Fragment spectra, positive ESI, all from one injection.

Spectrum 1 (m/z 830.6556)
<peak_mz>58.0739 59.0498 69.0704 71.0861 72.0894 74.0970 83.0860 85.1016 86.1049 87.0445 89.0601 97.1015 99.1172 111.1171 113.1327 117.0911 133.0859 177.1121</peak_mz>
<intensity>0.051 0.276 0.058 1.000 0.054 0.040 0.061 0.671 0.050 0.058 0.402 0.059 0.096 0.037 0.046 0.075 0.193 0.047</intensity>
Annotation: Likely formula C43H88O13 ([M+NH4]+, ion C43H92NO13+). Likely class: Organooxygen compounds. RT = 11.1 min.
Assigned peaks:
  59.0498 = C3H7O+
  69.0704 = C5H9+
  71.0861 = C5H11+
  83.0860 = C6H11+
  85.1016 = C6H13+
  87.0445 = C4H7O2+
  89.0601 = C4H9O2+
  97.1015 = C7H13+
  99.1172 = C7H15+
  113.1327 = C8H17+
  117.0911 = C6H13O2+
  177.1121 = C8H17O4+
Structure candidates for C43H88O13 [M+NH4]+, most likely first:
  CCCCCCCCCCCCCCOCC(C)OCC(C)OCC(C)OCC(C)OCC(C)OCCOCCOCCOCCOCCOCCOCCO (in silico) (17%)
  CCCCCCCCCCCCCOCC(C)OCC(C)OCC(C)OCC(C)OCC(C)OCC(C)OCCOCCOCCOCCOCCOCCO (5%)
  not listed (78%)

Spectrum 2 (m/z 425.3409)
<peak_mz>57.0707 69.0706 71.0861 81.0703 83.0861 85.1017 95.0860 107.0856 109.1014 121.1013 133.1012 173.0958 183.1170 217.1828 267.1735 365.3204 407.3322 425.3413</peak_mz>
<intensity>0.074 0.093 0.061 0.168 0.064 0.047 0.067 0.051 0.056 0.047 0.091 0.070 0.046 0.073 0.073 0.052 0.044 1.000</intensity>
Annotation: Ion formula C29H45O2+; adduct and structure open. Likely class: Steroids and steroid derivatives. RT = 10.7 min.
Assigned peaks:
  57.0707 = C4H9+
  69.0706 = C5H9+
  71.0861 = C5H11+
  81.0703 = C6H9+
  83.0861 = C6H11+
  85.1017 = C6H13+
  95.0860 = C7H11+
  107.0856 = C8H11+
  109.1014 = C8H13+
  173.0958 = C12H13O+
  183.1170 = C14H15+
  365.3204 = C27H41+
  407.3322 = C29H43O+
  425.3413 = C29H45O2+ precursor

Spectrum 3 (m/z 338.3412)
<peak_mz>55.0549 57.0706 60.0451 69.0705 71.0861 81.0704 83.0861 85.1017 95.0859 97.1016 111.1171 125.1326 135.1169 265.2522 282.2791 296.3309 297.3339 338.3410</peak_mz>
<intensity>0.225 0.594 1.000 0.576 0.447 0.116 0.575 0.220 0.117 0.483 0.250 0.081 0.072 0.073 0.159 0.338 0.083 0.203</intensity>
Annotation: Ion formula C22H44NO+; adduct and structure open. May be an in-source fragment. RT = 10.7 min.
Assigned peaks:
  55.0549 = C4H7+
  57.0706 = C4H9+
  60.0451 = C2H6NO+
  69.0705 = C5H9+
  71.0861 = C5H11+
  81.0704 = C6H9+
  83.0861 = C6H11+
  85.1017 = C6H13+
  95.0859 = C7H11+
  97.1016 = C7H13+
  111.1171 = C8H15+
  125.1326 = C9H17+
  265.2522 = C18H33O+
  282.2791 = C18H36NO+
  296.3309 = C20H42N+
  338.3410 = C22H44NO+ precursor

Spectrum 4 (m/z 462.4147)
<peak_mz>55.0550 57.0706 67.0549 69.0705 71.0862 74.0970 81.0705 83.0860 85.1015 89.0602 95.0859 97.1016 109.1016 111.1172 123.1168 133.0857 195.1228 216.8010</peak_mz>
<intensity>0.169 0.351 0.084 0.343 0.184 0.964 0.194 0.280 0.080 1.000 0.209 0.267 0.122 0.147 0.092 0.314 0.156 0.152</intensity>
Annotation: Ion formula C26H56NO5+; adduct and structure open. Likely class: Organooxygen compounds. RT = 10.7 min.
Assigned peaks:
  55.0550 = C4H7+
  57.0706 = C4H9+
  67.0549 = C5H7+
  69.0705 = C5H9+
  71.0862 = C5H11+
  81.0705 = C6H9+
  83.0860 = C6H11+
  85.1015 = C6H13+
  95.0859 = C7H11+
  97.1016 = C7H13+
  109.1016 = C8H13+
  111.1172 = C8H15+
  195.1228 = C8H19O5+

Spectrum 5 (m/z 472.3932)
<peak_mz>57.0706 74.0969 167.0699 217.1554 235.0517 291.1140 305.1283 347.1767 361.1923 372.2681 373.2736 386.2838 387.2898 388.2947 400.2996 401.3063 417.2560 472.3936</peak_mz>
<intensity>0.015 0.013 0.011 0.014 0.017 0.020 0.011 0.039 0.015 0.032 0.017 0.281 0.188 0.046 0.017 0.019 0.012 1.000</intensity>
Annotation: Not annotated. RT = 10.7 min

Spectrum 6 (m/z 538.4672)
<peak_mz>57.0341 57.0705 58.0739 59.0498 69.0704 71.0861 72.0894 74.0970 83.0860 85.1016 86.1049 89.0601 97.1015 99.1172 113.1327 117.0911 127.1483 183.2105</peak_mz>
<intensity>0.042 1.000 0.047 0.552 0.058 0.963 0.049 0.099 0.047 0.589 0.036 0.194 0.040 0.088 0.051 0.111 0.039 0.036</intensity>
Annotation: Likely formula C29H60O7 ([M+NH4]+, ion C29H64NO7+). Likely class: Organooxygen compounds. RT = 10.7 min.
Assigned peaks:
  57.0341 = C3H5O+
  57.0705 = C4H9+
  59.0498 = C3H7O+
  69.0704 = C5H9+
  71.0861 = C5H11+
  83.0860 = C6H11+
  85.1016 = C6H13+
  97.1015 = C7H13+
  99.1172 = C7H15+
  113.1327 = C8H17+
  117.0911 = C6H13O2+
Structure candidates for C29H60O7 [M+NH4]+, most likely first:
  CCCCCCCCCCCCCOCC(C)OCC(C)OCC(C)OCC(C)OCCOCCO (25%)
  CCCCCCCCCCCCCCOCC(C)OCC(C)OCC(C)OCCOCCOCCO (4%)
  CCCCCCCCCCCCCCCOCC(C)OCC(C)OCCOCCOCCOCCO (3%)
  not listed (68%)

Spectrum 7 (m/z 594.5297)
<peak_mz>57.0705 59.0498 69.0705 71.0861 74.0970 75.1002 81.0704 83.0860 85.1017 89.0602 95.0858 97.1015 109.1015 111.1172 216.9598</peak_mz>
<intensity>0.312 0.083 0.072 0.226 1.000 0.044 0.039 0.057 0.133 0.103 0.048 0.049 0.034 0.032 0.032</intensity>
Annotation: Ion formula C33H72NO7+; adduct and structure open. RT = 10.8 min.
Assigned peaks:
  57.0705 = C4H9+
  59.0498 = C3H7O+
  69.0705 = C5H9+
  71.0861 = C5H11+
  83.0860 = C6H11+
  85.1017 = C6H13+
  95.0858 = C7H11+
  97.1015 = C7H13+

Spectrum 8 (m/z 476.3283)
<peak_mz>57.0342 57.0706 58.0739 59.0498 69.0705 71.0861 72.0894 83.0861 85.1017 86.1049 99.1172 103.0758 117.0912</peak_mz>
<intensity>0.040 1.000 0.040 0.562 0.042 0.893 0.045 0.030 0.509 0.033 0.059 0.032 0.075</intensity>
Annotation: Ion formula C28H47NO3P+; adduct and structure open. Another ion of the same compound would help confirm this. RT = 10.7 min.
Assigned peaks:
  57.0706 = C4H9+
  69.0705 = C5H9+
  71.0861 = C5H11+
  85.1017 = C6H13+
  99.1172 = C7H15+

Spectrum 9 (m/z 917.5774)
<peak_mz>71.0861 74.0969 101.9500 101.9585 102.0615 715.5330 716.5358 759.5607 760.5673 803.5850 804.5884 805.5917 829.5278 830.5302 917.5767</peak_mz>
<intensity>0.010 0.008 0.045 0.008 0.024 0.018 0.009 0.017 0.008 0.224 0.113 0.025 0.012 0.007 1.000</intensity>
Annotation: Unassigned. RT = 11.2 min

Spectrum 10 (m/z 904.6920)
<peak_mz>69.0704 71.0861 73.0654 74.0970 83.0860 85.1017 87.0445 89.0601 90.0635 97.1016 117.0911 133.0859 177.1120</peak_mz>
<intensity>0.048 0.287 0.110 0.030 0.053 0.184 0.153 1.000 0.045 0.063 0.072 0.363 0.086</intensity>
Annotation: Likely formula C46H94O15 ([M+NH4]+, ion C46H98NO15+). Likely class: Organooxygen compounds. RT = 10.9 min.
Assigned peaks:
  69.0704 = C5H9+
  71.0861 = C5H11+
  73.0654 = C4H9O+
  83.0860 = C6H11+
  85.1017 = C6H13+
  87.0445 = C4H7O2+
  89.0601 = C4H9O2+
  97.1016 = C7H13+
  117.0911 = C6H13O2+
  177.1120 = C8H17O4+
Structure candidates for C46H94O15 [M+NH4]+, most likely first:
  CCCCCCCCCCCCCCCCCCOCCOCCOCCOCCOCCOCCOCCOCCOCCOCCOCCOCCOCCOCCO (49%)
  not listed (51%)

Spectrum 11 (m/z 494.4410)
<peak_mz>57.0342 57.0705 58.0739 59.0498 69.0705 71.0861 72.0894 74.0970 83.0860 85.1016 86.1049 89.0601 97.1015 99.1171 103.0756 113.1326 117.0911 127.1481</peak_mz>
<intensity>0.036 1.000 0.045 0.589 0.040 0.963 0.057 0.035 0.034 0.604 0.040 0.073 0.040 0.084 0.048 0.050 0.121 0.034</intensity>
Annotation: Likely formula C27H56O6 ([M+NH4]+, ion C27H60NO6+). Likely class: Organooxygen compounds. RT = 10.7 min.
Assigned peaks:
  57.0705 = C4H9+
  59.0498 = C3H7O+
  71.0861 = C5H11+
  85.1016 = C6H13+
  99.1171 = C7H15+
  103.0756 = C5H11O2+
  113.1326 = C8H17+
  117.0911 = C6H13O2+
Structure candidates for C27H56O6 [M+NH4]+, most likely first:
  CCCCCCCCCCCCOCC(C)OCC(C)OCC(C)OCC(C)OCC(C)O (in silico) (19%)
  CCCCCCCCCCCCOC(C)COC(C)COC(C)COC(C)COC(C)CO (12%)
  not listed (69%)

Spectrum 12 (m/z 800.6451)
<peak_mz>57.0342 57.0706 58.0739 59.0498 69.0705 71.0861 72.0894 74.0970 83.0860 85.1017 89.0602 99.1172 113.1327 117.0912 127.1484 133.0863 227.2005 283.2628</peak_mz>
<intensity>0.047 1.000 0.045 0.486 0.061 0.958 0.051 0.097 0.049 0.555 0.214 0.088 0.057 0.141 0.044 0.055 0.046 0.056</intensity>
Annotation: Likely formula C42H86O12 ([M+NH4]+, ion C42H90NO12+). RT = 11.2 min.
Assigned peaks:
  57.0342 = C3H5O+
  57.0706 = C4H9+
  59.0498 = C3H7O+
  69.0705 = C5H9+
  71.0861 = C5H11+
  83.0860 = C6H11+
  85.1017 = C6H13+
  99.1172 = C7H15+
  113.1327 = C8H17+
  117.0912 = C6H13O2+
  127.1484 = C9H19+
  227.2005 = C14H27O2+
  283.2628 = C18H35O2+

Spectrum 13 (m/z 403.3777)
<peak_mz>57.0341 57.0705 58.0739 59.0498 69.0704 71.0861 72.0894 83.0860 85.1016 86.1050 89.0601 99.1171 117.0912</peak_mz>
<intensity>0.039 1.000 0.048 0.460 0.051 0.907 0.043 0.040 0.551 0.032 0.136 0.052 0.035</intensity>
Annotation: Ion formula C24H51O4+; adduct and structure open. Another ion of the same compound would help confirm this. RT = 11.1 min.
Assigned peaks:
  57.0705 = C4H9+
  59.0498 = C3H7O+
  69.0704 = C5H9+
  71.0861 = C5H11+
  85.1016 = C6H13+
  99.1171 = C7H15+

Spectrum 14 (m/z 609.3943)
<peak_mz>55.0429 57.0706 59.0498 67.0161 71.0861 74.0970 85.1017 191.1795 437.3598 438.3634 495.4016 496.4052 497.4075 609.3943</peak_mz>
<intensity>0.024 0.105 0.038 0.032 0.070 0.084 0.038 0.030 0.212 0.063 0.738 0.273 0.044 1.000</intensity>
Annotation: Not annotated. RT = 11.4 min

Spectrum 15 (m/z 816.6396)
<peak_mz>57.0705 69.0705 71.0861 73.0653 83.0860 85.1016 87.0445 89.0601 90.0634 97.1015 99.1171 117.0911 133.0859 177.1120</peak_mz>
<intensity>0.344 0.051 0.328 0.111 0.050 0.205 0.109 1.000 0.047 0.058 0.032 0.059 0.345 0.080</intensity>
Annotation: Likely formula C42H86O13 ([M+NH4]+, ion C42H90NO13+). Likely class: Organooxygen compounds. RT = 10.9 min.
Assigned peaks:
  57.0705 = C4H9+
  69.0705 = C5H9+
  71.0861 = C5H11+
  73.0653 = C4H9O+
  83.0860 = C6H11+
  85.1016 = C6H13+
  87.0445 = C4H7O2+
  89.0601 = C4H9O2+
  97.1015 = C7H13+
  117.0911 = C6H13O2+
  177.1120 = C8H17O4+
Structure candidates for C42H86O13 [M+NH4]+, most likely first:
  CCCCCCCCCCCCCCCCCCOCCOCCOCCOCCOCCOCCOCCOCCOCCOCCOCCOCCO (49%)
  not listed (51%)

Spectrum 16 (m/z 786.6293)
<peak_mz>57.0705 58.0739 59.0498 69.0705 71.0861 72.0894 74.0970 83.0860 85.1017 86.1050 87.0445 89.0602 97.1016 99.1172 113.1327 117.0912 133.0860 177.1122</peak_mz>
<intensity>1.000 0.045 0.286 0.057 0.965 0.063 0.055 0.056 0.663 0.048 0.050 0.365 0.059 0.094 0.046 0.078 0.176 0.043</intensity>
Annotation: Likely formula C41H84O12 ([M+NH4]+, ion C41H88NO12+). Likely class: Organooxygen compounds. RT = 11.2 min.
Assigned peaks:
  57.0705 = C4H9+
  59.0498 = C3H7O+
  69.0705 = C5H9+
  71.0861 = C5H11+
  83.0860 = C6H11+
  85.1017 = C6H13+
  87.0445 = C4H7O2+
  97.1016 = C7H13+
  99.1172 = C7H15+
  113.1327 = C8H17+
  117.0912 = C6H13O2+
Structure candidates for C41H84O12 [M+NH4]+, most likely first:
  CCCCCCCCCCCCOCC(C)OCC(C)OCC(C)OCC(C)OCC(C)OCC(C)OCC(C)OCCOCCOCCOCCO (in silico) (9%)
  CCCCCCCCCCCCCCOCC(C)OCC(C)OCC(C)OCC(C)OCC(C)OCCOCCOCCOCCOCCOCCO (7%)
  CCCCCCCCCCCCCOCC(C)OCC(C)OCC(C)OCC(C)OCC(C)OCC(C)OCCOCCOCCOCCOCCO (7%)
  not listed (77%)

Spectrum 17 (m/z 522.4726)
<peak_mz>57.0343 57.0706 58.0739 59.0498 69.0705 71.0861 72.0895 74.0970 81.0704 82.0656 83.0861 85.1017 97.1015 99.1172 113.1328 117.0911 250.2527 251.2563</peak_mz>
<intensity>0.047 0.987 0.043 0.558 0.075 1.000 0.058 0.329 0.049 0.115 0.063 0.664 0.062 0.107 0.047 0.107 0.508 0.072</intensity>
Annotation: Ion formula C29H64NO6+; adduct and structure open. Likely class: Organooxygen compounds. RT = 11.3 min.
Assigned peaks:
  57.0343 = C3H5O+
  57.0706 = C4H9+
  59.0498 = C3H7O+
  69.0705 = C5H9+
  71.0861 = C5H11+
  81.0704 = C6H9+
  83.0861 = C6H11+
  85.1017 = C6H13+
  97.1015 = C7H13+
  99.1172 = C7H15+
  113.1328 = C8H17+
  117.0911 = C6H13O2+
  250.2527 = C17H32N+

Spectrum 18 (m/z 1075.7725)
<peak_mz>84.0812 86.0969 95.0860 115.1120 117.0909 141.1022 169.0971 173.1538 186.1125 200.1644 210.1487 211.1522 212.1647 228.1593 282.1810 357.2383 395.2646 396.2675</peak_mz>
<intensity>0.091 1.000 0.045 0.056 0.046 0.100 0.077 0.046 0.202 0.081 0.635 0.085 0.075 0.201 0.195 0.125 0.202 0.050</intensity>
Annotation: Ion formula C57H103N8O11+; adduct and structure open. RT = 10.8 min.
Assigned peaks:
  84.0812 = C5H10N+
  86.0969 = C5H12N+
  95.0860 = C7H11+
  115.1120 = C7H15O+
  117.0909 = C6H13O2+
  141.1022 = C7H13N2O+
  169.0971 = C8H13N2O2+
  173.1538 = C10H21O2+
  186.1125 = C9H16NO3+
  200.1644 = C11H22NO2+
  210.1487 = C12H20NO2+
  212.1647 = C12H22NO2+
  228.1593 = C12H22NO3+
  282.1810 = C14H24N3O3+
  357.2383 = C18H33N2O5+

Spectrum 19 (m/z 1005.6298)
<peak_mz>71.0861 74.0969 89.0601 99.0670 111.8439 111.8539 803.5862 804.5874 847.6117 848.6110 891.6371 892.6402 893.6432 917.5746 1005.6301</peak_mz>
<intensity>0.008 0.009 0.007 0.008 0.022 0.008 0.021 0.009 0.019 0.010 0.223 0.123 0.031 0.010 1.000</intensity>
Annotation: No annotation. RT = 11.2 min

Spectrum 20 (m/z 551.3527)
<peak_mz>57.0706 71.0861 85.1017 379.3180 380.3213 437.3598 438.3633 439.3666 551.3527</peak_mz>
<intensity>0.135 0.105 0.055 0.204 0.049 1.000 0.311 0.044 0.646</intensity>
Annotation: Not annotated. RT = 11.2 min

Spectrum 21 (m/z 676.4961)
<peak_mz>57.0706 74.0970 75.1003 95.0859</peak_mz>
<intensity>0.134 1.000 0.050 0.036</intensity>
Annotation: No annotation. RT = 10.9 min

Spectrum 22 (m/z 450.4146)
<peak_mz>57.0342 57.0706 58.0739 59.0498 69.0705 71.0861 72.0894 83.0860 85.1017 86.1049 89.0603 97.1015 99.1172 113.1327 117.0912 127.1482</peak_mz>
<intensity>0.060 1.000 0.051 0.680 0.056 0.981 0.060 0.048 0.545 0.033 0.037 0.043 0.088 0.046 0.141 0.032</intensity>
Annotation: Likely formula C25H52O5 ([M+NH4]+, ion C25H56NO5+). RT = 10.8 min.
Assigned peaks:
  57.0342 = C3H5O+
  57.0706 = C4H9+
  59.0498 = C3H7O+
  69.0705 = C5H9+
  71.0861 = C5H11+
  83.0860 = C6H11+
  85.1017 = C6H13+
  97.1015 = C7H13+
  99.1172 = C7H15+
  113.1327 = C8H17+
  117.0912 = C6H13O2+
Structure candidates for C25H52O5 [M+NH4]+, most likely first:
  CCCCCCCCCCCCCOCC(C)OCC(C)OCC(C)OCC(C)O (in silico) (19%)
  not listed (81%)

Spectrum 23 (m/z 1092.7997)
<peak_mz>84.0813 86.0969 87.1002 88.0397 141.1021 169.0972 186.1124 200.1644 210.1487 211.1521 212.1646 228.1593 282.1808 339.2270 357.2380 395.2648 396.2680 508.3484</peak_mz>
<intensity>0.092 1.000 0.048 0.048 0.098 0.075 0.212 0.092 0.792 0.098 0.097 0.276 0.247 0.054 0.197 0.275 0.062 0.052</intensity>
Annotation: Likely formula C57H102N8O11 ([M+NH4]+, ion C57H106N9O11+). RT = 10.8 min.
Assigned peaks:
  84.0813 = C5H10N+
  86.0969 = C5H12N+
  88.0397 = C3H6NO2+
  141.1021 = C7H13N2O+
  169.0972 = C8H13N2O2+
  186.1124 = C9H16NO3+
  200.1644 = C11H22NO2+
  210.1487 = C12H20NO2+
  212.1646 = C12H22NO2+
  228.1593 = C12H22NO3+
  282.1808 = C14H24N3O3+
  357.2380 = C18H33N2O5+
  508.3484 = C25H50NO9+
Structure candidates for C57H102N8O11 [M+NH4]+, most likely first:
  CCC(C)CC(C)CC(C)CC1NC(=O)C(C(C)C)N(C)C(=O)C(C(C)CC)OC(=O)C(C(C)(C)O)N(C)C(=O)C(CC(C)C)NC(=O)C(C(C)C)N(C)C(=O)C(C(C)CC)NC(=O)C2CCCN2C(=O)CN(C)C1=O (43%)
  not listed (57%)

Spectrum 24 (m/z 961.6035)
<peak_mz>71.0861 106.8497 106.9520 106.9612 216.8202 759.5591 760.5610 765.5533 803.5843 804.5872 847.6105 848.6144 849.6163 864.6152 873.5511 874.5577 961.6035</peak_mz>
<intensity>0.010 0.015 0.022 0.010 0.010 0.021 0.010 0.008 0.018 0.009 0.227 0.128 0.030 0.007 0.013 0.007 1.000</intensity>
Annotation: No annotation. RT = 11.2 min

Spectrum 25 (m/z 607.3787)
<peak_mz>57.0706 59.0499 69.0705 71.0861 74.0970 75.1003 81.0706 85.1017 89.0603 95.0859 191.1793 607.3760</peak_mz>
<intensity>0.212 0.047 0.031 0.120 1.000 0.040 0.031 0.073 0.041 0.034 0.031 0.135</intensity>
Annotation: No annotation. RT = 11.0 min

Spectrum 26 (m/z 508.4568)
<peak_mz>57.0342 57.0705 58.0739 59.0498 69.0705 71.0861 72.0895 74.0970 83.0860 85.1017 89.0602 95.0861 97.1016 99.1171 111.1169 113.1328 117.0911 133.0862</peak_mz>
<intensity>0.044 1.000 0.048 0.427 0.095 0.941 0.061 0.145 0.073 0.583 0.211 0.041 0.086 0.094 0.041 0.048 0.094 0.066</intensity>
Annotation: Likely formula C28H58O6 ([M+NH4]+, ion C28H62NO6+). RT = 10.9 min.
Assigned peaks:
  57.0342 = C3H5O+
  57.0705 = C4H9+
  59.0498 = C3H7O+
  69.0705 = C5H9+
  71.0861 = C5H11+
  83.0860 = C6H11+
  85.1017 = C6H13+
  95.0861 = C7H11+
  97.1016 = C7H13+
  99.1171 = C7H15+
  111.1169 = C8H15+
  113.1328 = C8H17+
  117.0911 = C6H13O2+
Structure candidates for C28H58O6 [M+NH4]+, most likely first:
  CCCCCCCCCCCCCOCC(C)OCC(C)OCC(C)OCC(C)OCC(C)O (in silico) (9%)
  CCCCCCCCCCCCCCCCOCC(C)OCC(C)OCCOCCOCCO (in silico) (4%)
  not listed (87%)

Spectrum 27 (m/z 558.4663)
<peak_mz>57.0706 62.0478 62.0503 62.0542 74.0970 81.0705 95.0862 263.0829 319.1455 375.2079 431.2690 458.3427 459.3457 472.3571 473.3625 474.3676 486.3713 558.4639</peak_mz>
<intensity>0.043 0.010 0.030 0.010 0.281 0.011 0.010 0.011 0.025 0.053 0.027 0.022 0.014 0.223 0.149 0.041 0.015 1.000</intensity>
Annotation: No annotation. RT = 10.8 min

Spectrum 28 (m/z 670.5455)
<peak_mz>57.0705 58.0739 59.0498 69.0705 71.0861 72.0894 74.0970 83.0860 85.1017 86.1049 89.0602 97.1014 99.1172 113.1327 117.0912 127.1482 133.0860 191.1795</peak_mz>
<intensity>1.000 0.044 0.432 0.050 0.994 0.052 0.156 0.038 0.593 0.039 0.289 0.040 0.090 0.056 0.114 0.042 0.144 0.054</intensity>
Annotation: Likely formula C35H72O10 ([M+NH4]+, ion C35H76NO10+). Likely class: Organooxygen compounds. RT = 10.7 min.
Assigned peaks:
  57.0705 = C4H9+
  59.0498 = C3H7O+
  69.0705 = C5H9+
  71.0861 = C5H11+
  85.1017 = C6H13+
  97.1014 = C7H13+
  99.1172 = C7H15+
  113.1327 = C8H17+
  117.0912 = C6H13O2+
  127.1482 = C9H19+
  191.1795 = C14H23+
Structure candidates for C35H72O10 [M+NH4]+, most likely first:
  CCCCCCCCCCCCOCC(C)OCC(C)OCC(C)OCC(C)OCC(C)OCCOCCOCCOCCO (49%)
  not listed (51%)

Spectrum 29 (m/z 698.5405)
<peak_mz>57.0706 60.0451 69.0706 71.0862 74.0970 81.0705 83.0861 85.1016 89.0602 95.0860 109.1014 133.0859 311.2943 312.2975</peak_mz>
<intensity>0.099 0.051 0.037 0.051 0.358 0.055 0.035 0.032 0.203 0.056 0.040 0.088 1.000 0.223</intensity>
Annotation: Ion formula C36H76NO11+; adduct and structure open. RT = 10.7 min.
Assigned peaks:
  57.0706 = C4H9+
  71.0862 = C5H11+
  81.0705 = C6H9+
  89.0602 = C4H9O2+
  95.0860 = C7H11+
  109.1014 = C8H13+
  311.2943 = C20H39O2+

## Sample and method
Source given for the study: environmental samples
MS platform: Q Exactive HF
Preparation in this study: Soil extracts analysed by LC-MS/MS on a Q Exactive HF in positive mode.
Setting: forest
Material: forest soil
Method: positive mode LC-MS/MS, Q Exactive HF
Study: Tuebingen Forest Soil Meta-Metabolome
